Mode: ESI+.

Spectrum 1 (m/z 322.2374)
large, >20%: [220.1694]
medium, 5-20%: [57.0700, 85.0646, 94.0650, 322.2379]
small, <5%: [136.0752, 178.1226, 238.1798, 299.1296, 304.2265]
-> Ion formula C19H32NO3+; adduct and structure open. (p = 0.98). Eluted at 5.2 min.

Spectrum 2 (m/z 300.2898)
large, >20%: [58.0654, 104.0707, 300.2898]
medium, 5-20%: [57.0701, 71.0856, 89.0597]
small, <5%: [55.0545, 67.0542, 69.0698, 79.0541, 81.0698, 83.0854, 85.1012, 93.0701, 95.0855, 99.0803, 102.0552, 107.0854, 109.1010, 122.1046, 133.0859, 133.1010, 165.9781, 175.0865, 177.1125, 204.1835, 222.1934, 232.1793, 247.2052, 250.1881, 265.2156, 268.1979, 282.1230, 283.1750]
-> Ion formula C18H38NO2+; adduct and structure open. (p = 1.00). Eluted at 5.5 min.

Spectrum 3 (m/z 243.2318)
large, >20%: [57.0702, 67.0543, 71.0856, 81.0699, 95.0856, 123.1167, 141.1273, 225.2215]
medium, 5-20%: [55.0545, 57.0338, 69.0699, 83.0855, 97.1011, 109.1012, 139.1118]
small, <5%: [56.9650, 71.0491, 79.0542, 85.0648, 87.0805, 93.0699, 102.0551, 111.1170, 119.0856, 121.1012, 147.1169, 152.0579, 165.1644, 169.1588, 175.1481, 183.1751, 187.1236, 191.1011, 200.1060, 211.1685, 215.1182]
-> C15H31O2+; most likely C15H30O2 as [M+H]+. No structure assigned. (p = 0.98). Eluted at 5.5 min.
Chance of each structure for C15H30O2 [M+H]+: CCCCCCCCC(=O)CCCCCCO (in silico) (0.06); 2-hydroxypentadecan-7-one, CCCCCCCCC(=O)CCCCC(C)O (0.04); something else (0.90)

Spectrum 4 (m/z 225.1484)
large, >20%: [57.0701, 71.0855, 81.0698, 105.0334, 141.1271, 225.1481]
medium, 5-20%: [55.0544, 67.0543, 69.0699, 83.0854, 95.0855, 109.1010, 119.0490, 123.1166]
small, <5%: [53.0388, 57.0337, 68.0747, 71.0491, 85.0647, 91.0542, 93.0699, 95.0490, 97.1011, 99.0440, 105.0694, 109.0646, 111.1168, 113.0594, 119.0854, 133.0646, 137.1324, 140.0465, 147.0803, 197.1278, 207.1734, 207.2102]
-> C13H21O3+; most likely C13H20O3 as [M+H]+. No structure assigned. (p = 0.99). Eluted at 5.3 min.

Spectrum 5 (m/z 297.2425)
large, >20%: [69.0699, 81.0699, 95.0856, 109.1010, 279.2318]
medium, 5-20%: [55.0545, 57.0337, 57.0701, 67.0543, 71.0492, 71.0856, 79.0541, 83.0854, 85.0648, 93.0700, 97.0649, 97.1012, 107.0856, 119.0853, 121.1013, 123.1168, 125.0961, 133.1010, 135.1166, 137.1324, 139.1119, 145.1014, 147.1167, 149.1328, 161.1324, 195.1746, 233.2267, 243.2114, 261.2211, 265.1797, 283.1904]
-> Ion formula C18H33O3+; adduct and structure open. (p = 1.00). Eluted at 5.5 min.

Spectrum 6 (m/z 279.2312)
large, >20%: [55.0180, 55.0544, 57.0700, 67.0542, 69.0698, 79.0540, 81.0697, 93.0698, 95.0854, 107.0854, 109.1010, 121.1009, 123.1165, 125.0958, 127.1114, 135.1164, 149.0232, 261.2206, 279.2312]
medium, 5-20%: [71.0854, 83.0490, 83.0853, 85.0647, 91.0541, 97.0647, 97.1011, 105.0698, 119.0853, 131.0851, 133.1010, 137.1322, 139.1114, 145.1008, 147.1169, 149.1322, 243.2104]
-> Ion formula C18H31O2+; adduct and structure open. Class: Fatty Acyls. (p = 1.00). Eluted at 5.2 min.

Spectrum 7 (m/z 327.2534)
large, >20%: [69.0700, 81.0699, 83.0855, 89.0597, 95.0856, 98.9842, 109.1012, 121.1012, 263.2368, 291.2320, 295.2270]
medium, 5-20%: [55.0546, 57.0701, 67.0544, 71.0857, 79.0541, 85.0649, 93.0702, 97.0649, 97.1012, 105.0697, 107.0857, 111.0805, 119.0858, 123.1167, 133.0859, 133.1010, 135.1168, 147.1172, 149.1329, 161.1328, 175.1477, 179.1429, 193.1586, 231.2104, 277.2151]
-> Ion formula C19H35O4+; adduct and structure open. (p = 1.00). Eluted at 5.6 min.

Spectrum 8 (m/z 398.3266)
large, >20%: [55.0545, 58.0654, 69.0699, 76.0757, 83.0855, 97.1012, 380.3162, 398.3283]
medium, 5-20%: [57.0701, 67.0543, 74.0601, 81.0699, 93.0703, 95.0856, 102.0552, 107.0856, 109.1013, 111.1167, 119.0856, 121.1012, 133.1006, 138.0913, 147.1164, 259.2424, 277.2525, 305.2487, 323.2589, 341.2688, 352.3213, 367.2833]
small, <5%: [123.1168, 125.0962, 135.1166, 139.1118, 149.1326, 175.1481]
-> Ion formula C23H44NO4+; adduct and structure open. (p = 0.98). Eluted at 5.7 min.

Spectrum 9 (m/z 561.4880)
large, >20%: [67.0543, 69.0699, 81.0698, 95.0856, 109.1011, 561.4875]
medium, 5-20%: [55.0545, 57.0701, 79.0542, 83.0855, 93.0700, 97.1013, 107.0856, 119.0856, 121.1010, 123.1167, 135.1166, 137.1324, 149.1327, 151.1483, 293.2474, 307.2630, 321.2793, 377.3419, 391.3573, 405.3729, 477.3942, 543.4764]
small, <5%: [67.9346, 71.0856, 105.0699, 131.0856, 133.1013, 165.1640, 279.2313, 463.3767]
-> Ion formula C36H65O4+; adduct and structure open. (p = 1.00). Eluted at 5.7 min.

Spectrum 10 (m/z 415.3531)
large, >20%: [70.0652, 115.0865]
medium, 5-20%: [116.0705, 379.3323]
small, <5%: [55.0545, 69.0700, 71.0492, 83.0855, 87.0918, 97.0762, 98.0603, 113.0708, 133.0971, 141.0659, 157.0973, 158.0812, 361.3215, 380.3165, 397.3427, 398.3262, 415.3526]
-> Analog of 3-hydroxyhexadecanoyl ornithine (CCCCCCCCCCCCCC(O)CC(=O)NC(CCCN)C(=O)O); mass difference +28.0313, +C2H4. (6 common, 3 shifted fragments) Formula C23H46N2O4, [M+H]+. The formula is firmer than the structure. Eluted at 5.7 min.

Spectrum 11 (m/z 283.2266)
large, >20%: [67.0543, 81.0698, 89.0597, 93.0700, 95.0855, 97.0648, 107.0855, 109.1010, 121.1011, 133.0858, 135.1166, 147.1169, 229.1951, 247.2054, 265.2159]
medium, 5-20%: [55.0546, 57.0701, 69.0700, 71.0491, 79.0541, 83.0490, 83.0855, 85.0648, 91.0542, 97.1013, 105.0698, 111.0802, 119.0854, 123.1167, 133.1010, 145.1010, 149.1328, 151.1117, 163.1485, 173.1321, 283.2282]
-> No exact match. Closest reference: 8-hydroxy-8-(3-octyloxiran-2-yl)octanoic acid, CCCCCCCCC1OC1C(O)CCCCCCC(=O)O ([M+H-H2O]+ 297.2424), shifted by -14.0157 (-CH2). 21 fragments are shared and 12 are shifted. That gives C17H31O3+. The formula is firmer than the structure. Eluted at 5.3 min.

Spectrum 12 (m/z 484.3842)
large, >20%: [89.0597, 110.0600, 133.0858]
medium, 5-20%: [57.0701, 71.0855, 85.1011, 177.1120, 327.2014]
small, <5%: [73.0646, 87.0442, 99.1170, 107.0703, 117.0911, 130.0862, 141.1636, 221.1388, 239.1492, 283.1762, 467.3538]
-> Ion formula C24H54NO8+; adduct and structure open. Class: Organooxygen compounds. (p = 1.00). Eluted at 5.5 min.

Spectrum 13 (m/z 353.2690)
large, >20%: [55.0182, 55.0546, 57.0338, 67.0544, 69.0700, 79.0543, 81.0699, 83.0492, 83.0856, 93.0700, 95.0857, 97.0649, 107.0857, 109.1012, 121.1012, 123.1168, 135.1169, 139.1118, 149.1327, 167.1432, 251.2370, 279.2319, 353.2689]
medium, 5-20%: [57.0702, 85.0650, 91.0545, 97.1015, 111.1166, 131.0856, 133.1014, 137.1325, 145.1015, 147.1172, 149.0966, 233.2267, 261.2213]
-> Ion formula C21H37O4+; adduct and structure open. (p = 1.00). Eluted at 5.7 min.

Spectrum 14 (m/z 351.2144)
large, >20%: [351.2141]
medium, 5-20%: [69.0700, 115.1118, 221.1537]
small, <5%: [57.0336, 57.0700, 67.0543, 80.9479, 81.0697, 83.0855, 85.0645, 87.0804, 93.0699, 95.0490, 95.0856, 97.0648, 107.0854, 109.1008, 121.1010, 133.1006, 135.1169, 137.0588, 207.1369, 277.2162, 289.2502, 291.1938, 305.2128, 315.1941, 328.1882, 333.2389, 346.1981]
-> Ion formula C18H32NaO5+; adduct and structure open. This ion alone may not settle the call. (p = 0.92). Eluted at 5.3 min.

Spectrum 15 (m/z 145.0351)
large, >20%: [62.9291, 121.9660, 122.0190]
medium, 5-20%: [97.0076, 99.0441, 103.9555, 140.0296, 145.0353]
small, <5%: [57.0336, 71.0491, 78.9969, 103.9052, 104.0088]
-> Unassigned. Eluted at 5.3 min.

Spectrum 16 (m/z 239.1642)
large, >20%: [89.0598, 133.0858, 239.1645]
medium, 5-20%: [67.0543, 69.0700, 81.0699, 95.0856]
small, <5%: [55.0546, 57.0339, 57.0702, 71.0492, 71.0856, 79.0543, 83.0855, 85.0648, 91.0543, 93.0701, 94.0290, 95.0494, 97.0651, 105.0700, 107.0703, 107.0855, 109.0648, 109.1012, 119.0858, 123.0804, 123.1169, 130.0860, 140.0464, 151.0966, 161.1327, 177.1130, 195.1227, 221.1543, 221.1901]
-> Ion formula C14H23O3+; adduct and structure open. (p = 0.99). Eluted at 5.7 min.

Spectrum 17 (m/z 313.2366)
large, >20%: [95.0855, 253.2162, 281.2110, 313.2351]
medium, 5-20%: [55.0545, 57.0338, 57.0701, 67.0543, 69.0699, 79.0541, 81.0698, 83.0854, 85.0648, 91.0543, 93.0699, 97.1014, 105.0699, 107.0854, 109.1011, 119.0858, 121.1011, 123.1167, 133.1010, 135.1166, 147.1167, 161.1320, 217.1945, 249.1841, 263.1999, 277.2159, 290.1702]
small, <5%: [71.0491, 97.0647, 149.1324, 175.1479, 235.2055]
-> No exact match. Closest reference: Acaranoic acid, CCCCCCCCCCC1CC(C(=O)O)C(C)C(=O)O1 ([M+CH3OH+H]+ 331.2479), shifted by -18.0106 (-H2O). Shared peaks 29, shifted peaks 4. Ion formula C18H33O4+. Treat the relationship as a lead only. Eluted at 5.4 min.

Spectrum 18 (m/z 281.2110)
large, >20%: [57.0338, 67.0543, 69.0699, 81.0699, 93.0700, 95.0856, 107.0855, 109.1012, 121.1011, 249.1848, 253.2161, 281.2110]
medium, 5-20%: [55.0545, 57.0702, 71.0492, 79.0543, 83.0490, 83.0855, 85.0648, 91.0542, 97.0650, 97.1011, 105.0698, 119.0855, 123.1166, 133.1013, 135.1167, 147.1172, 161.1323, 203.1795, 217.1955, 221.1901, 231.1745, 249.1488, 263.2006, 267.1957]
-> Ion formula C17H29O3+; adduct and structure open. (p = 0.98) Co-elutes with scan 17, which gives this ion as a fragment: possibly formed in the source. Eluted at 5.4 min.

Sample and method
Species: Labrenzia alba
Instrument: Q Exactive Plus
Preparation in this study: Bacterial cultures extracted with ethyl acetate; Q Exactive Plus, electrospray positive mode.
Method: Q Exactive Plus, positive ESI
Material: bacterial culture extract from marine coral isolate
Extract: ethyl acetate
Data set: 18 Bacterial Strains 03092020
Tags: marine, bacteria
